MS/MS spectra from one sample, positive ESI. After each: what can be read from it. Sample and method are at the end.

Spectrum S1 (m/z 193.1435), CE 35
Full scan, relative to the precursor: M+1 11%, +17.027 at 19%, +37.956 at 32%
strong (>30%): 59.0495 [C3H7O+]
medium (5-30%): 51.9296
weak (<5%): 58.9337 65.0551 106.8800
-> Ion formula C9H21O4+; adduct and structure open. Retention time: 1.7 min.

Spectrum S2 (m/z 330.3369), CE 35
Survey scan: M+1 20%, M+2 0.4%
strong (>30%): 330.3380 [C20H44NO2+ precursor]
medium (5-30%): 70.0656 [C4H8N+] 88.0762 [C4H10NO+] 106.0868 [C4H12NO2+] 312.3275 [C20H42NO+]
weak (<5%): 57.0703 [C4H9+] 71.0861 [C5H11+] 72.0810 [C4H10N+] 85.1017 [C6H13+] 102.0919 [C5H12NO+] 286.3109 [C18H40NO+]
-> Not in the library, but it fragments like Lauryldiethanolamine (CCCCCCCCCCCCN(CCO)CCO) offset by +56.0626 = +C4H8. That gives C20H43NO2 ([M+H]+). Most simply C4H8 more (longer chain), position undetermined. Retention time: 1.7 min.

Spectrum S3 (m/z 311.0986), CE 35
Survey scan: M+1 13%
strong (>30%): 137.0464 [C5H5N4O+]
-> Likely formula C12H14N4O6 ([M+H]+, ion C12H15N4O6+). Likely class: Purine nucleosides. Retention time: 1.7 min.
Ranked candidates for C12H14N4O6 [M+H]+: CC(=O)OCC1OC(n2cnc3c(=O)[nH]cnc32)C(O)C1O, p=28%; not listed, p=72%

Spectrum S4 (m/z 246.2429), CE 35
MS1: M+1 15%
strong (>30%): 246.2439 [C14H32NO2+ precursor]
medium (5-30%): 70.0656 88.0762 106.0868 228.2331 [C14H30NO+]
weak (<5%): 57.0703 [C4H9+] 71.0860 [C5H11+] 85.1017 [C6H13+] 102.0919 202.2175 [C12H28NO+]
-> Ion formula C14H32NO2+; adduct and structure open. Retention time: 1.8 min.

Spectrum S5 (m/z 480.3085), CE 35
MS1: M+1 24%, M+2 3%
strong (>30%): 339.2907 [C21H39O3+]
medium (5-30%): 62.0605 [C2H8NO+] 69.0703 [C5H9+] 81.0704 [C6H9+] 83.0857 [C6H11+] 95.0860 [C7H11+] 308.2968 [C20H38NO+] 462.3000 [C23H45NO6P+]
weak (<5%): 67.0544 97.1015 109.1015 [C8H13+] 135.1173 155.0107 265.2538 419.2578 480.3112 [C23H47NO7P+ precursor]
-> Fragments are those of a lysophosphatidylethanolamine. Mass fits LPE 18:1, C23H46NO7P, as [M+H]+. Retention time: 2.0 min.

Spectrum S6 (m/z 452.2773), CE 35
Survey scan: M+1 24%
strong (>30%): 311.2592 [C19H35O3+]
medium (5-30%): 69.0703 [C5H9+] 81.0703 [C6H9+] 83.0860 [C6H11+] 95.0860 [C7H11+]
weak (<5%): 55.0546 57.0703 62.0604 67.0546 93.0704 97.1017 [C7H13+] 121.1018 [C9H13+] 135.1174 [C10H15+] 280.2646
-> Fragments are those of a lysophosphatidylethanolamine. Mass fits LPE 16:1, C21H42NO7P, as [M+H]+. Retention time: 2.0 min.

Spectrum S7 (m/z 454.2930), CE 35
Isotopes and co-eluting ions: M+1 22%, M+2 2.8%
strong (>30%): 313.2750 [C19H37O3+]
medium (5-30%): 57.0702 [C4H9+] 62.0604 [C2H8NO+] 71.0859 [C5H11+] 95.0860 [C7H11+] 282.2803 [C18H36NO+] 393.2414 [C19H38O6P+] 436.2838 [C21H43NO6P+]
weak (<5%): 85.1016 [C6H13+] 155.0108 [C3H8O5P+]
-> LPE 16:0, C21H44NO7P, [M+H]+; lysophosphatidylethanolamine by its class-specific fragments. Retention time: 2.1 min.

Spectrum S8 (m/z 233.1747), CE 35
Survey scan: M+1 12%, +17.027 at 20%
strong (>30%): 57.0339 [C3H5O+] 59.0496 [C3H7O+]
medium (5-30%): 66.9204 81.0702 [C6H9+] 219.0110
-> Ion formula C12H25O4+; adduct and structure open. Retention time: 2.3 min.
Ranked candidates: C=CCOCC(C)OCC(C)OCC(C)O as [M+H]+, p=5%; Tetrapropylene glycol, CC(O)COC(C)COC(C)COC(C)CO as [M+H-H2O]+, p=5%; not listed, p=90%

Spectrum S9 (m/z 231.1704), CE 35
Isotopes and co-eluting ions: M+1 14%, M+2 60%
strong (>30%): 72.0812 [C4H10N+] 86.0969 [C5H12N+]
medium (5-30%): 55.0546 [C4H7+] 69.0703 [C5H9+]
weak (<5%): 132.1026
-> Likely formula C11H22N2O3 ([M+H]+, ion C11H23N2O3+). Likely class: Carboxylic acids and derivatives. Retention time: 2.4 min.
Ranked candidates for C11H22N2O3 [M+H]+: Valylleucine, CC(C)CC(NC(=O)C(N)C(C)C)C(=O)O, p=15%; ValylIsoleucine, CCC(C)C(NC(=O)C(N)C(C)C)C(=O)O, p=9%; not listed, p=76%

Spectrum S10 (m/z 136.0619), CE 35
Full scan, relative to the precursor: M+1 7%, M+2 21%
strong (>30%): 136.0624 [C5H6N5+ precursor]
medium (5-30%): 92.0246 [C4H2N3+] 119.0357 [C5H3N4+]
weak (<5%): 67.0294 [C3H3N2+] 94.0403 [C4H4N3+] 94.0656 94.9924 129.0986
-> Ion formula C5H6N5+; adduct and structure open. Likely class: Imidazopyrimidines. Retention time: 2.4 min.

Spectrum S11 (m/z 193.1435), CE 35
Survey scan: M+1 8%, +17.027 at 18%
strong (>30%): 59.0495 [C3H7O+]
medium (5-30%): 57.0339 [C3H5O+] 122.0716
weak (<5%): 66.9215 67.9277 75.0987 130.8924 130.9007
-> Ion formula C9H21O4+; adduct and structure open. Retention time: 2.4 min.
Ranked candidates for C9H20O4 [M+H]+: 2-[2-(2-hydroxypropoxy)propoxy]propan-1-ol, CC(O)COC(C)COC(C)CO, p=26%; CC(CO)OCCCOCCCO (in silico), p=4%; not listed, p=70%

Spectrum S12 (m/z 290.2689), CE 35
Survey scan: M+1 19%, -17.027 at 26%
strong (>30%): 272.2592 [C16H34NO2+] 290.2699 [C16H36NO3+ precursor]
medium (5-30%): 55.0545 [C4H7+] 56.0203 57.0702 [C4H9+] 68.0474 69.0702 [C5H9+] 70.0655 [C4H8N+] 71.0261 75.0444 [C3H7O2+] 88.0760 [C4H10NO+] 101.9161 106.0869 [C4H12NO2+] 112.8961 115.0757 [C6H11O2+] 118.0867 [C5H12NO2+] 122.0967 [C8H12N+] 215.1905 242.2781 245.1697
-> Likely formula C16H35NO3 ([M+H]+, ion C16H36NO3+). Retention time: 2.5 min.
Ranked candidates for C16H35NO3 [M+H]+: 1-[bis(2-hydroxyethyl)amino]dodecan-2-ol, CCCCCCCCCCC(O)CN(CCO)CCO, p=41%; not listed, p=59%

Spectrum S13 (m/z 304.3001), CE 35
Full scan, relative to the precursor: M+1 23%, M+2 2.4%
strong (>30%): 91.0548 [C7H7+] 304.3011 [C21H38N+ precursor]
medium (5-30%): 58.0655 [C3H8N+] 212.2381 [C14H30N+]
-> Benzododecinium, CCCCCCCCCCCC[N+](C)(C)Cc1ccccc1 or a close isomer (C21H38N, [M]+). Likely class: Benzene and substituted derivatives. Retention time: 2.5 min.
Ranked candidates for C21H38N [M]+: Benzododecinium, CCCCCCCCCCCC[N+](C)(C)Cc1ccccc1, p=97%; not listed, p=3%

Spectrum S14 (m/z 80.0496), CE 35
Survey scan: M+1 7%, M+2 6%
strong (>30%): 80.0499 [C5H6N+ precursor]
medium (5-30%): 53.0390 [C4H5+]
weak (<5%): 57.9761 59.0451 63.9980
-> Ion formula C5H6N+; adduct and structure open. Possibly formed in the source. Retention time: 2.6 min.

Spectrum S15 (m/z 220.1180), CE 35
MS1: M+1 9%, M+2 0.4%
strong (>30%): 90.0554 [C3H8NO2+]
medium (5-30%): 57.0701 [C4H9+] 59.0494 [C3H7O+] 67.0547 [C5H7+] 69.0701 [C5H9+] 70.0292 [C3H4NO+] 72.0448 [C3H6NO+] 85.0652 [C5H9O+] 95.0494 [C6H7O+] 98.0241 [C4H4NO2+] 103.0757 [C5H11O2+] 116.0348 [C4H6NO3+] 124.0763 [C7H10NO+] 142.0865 [C7H12NO2+] 184.0974 [C9H14NO3+] 202.1080 [C9H16NO4+] 220.1188 [C9H18NO5+ precursor]
weak (<5%): 73.0286 [C3H5O2+]
-> [M+H]+ of pantothenic acid (C9H17NO5); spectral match. CC(C)(CO)C(O)C(=O)NCCC(=O)O. Compound class: Organooxygen compounds. Retention time: 3.1 min.

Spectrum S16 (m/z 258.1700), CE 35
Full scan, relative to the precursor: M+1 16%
strong (>30%): 58.0655 [C3H8N+] 258.1709 [C13H24NO4+ precursor]
medium (5-30%): 57.0701 [C4H9+] 81.0703 [C6H9+] 84.0810 [C5H10N+] 123.1173 [C9H15+]
weak (<5%): 62.0603 [C2H8NO+] 95.0859
-> Ion formula C13H24NO4+; adduct and structure open. Retention time: 3.1 min.

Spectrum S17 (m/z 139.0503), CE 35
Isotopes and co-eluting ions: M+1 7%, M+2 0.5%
strong (>30%): 93.0453 [C5H5N2+] 121.0403 [C6H5N2O+] 139.0508 [C6H7N2O2+ precursor]
medium (5-30%): 66.0342 [C4H4N+] 68.0499 [C4H6N+] 95.0609 [C5H7N2+]
weak (<5%): 97.0401 [C4H5N2O+]
-> [M+H]+, C6H6N2O2, c1(C=CC(=O)O)cnc[nH]1, Urocanic acid [level 2]. Compound class: Azoles. Retention time: 3.1 min.

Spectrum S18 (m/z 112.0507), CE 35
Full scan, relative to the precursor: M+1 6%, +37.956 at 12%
strong (>30%): 95.0245 [C4H3N2O+] 112.0511 [C4H6N3O+ precursor]
medium (5-30%): 67.0295 [C3H3N2+] 68.0135 [C3H2NO+] 69.0451 [C3H5N2+] 94.0405 [C4H4N3+]
weak (<5%): 52.0185 [C3H2N+]
-> [M+H]+ of Cytosine (C4H5N3O); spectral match. N=c1ccnc(O)[nH]1. (Organoheterocyclic compounds / Diazines). Retention time: 3.1 min.

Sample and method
Organism or sample type: Vibrio cholerae
Mass spectrometer: Thermo Fusion Orbitrap
Study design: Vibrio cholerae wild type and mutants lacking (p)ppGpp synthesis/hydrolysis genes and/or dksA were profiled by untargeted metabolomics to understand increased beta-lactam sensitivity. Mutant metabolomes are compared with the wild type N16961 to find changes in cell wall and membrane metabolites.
Strain: N16961 background
Method: hilic pos
Material: bacterial cells
Sample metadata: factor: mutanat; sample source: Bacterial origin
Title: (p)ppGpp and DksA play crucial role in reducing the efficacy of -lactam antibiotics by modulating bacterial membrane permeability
